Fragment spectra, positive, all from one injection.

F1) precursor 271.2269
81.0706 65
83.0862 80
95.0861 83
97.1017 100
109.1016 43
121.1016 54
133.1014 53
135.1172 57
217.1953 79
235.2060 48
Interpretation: Level 3: related to the [M+H]+ ion of 12-Hydroxy lauric acid, O=C(O)CCCCCCCCCCCO, with +C4H6 (+54.0470 Da). Formula C16H30O3, [M+H]+. The link is tentative. Observed at 269 s.
Annotated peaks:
235.2060 = C16H27O+ (2 H2O lost)
217.1953 = C16H25+ (3 H2O lost)
135.1172 = C10H15+
133.1014 = C10H13+
121.1016 = C9H13+
109.1016 = C8H13+
97.1017 = C7H13+
95.0861 = C7H11+
83.0862 = C6H11+
81.0706 = C6H9+

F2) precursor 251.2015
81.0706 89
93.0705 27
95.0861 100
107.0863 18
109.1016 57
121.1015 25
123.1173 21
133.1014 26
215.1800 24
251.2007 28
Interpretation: Ion formula C16H27O2+; adduct and structure open. Observed at 256 s.
Annotated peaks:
251.2007 = precursor
215.1800 = C16H23+ (2 H2O lost)
133.1014 = C10H13+
123.1173 = C9H15+
121.1015 = C9H13+
109.1016 = C8H13+
107.0863 = C8H11+
95.0861 = C7H11+
93.0705 = C7H9+
81.0706 = C6H9+

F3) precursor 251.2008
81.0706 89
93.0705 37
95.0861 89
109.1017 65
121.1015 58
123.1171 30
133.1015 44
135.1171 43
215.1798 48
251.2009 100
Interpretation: Ion formula C16H27O2+; adduct and structure open. Observed at 290 s.
Annotated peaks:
251.2009 = precursor
215.1798 = C16H23+ (2 H2O lost)
135.1171 = C10H15+
133.1015 = C10H13+
123.1171 = C9H15+
121.1015 = C9H13+
109.1017 = C8H13+
95.0861 = C7H11+
93.0705 = C7H9+
81.0706 = C6H9+

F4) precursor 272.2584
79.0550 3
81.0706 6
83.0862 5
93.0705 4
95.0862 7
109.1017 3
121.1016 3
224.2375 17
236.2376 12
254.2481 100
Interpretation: Likely formula C16H33NO2 ([M+H]+, ion C16H34NO2+). Observed at 263 s.
Annotated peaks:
254.2481 = C16H32NO+ (H2O lost)
236.2376 = C16H30N+ (2 H2O lost)
224.2375 = C15H30N+ (CH4O2 lost)
95.0862 = C7H11+
93.0705 = C7H9+
83.0862 = C6H11+
81.0706 = C6H9+

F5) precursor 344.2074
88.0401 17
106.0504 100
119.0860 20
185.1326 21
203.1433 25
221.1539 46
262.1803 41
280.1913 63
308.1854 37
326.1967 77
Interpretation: Likely formula C17H29NO6 ([M+H]+, ion C17H30NO6+). Observed at 254 s.
Annotated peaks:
326.1967 = C17H28NO5+ (H2O lost)
280.1913 = C16H26NO3+ (CH2O2 + H2O lost)
262.1803 = C16H24NO2+ (CH6O4 lost)
221.1539 = C14H21O2+
203.1433 = C14H19O+
185.1326 = C14H17+
119.0860 = C9H11+
106.0504 = C3H8NO3+
88.0401 = C3H6NO2+

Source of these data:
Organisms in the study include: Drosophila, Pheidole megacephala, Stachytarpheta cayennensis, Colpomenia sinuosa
Acquired on: Q Exactive
Sample metadata: material: insect; latitude and longitude as deposited: 21.63 N, 158.04 W; extract: methanol-water (4:1); method: C18 reverse phase, positive mode, Q Exactive
Project: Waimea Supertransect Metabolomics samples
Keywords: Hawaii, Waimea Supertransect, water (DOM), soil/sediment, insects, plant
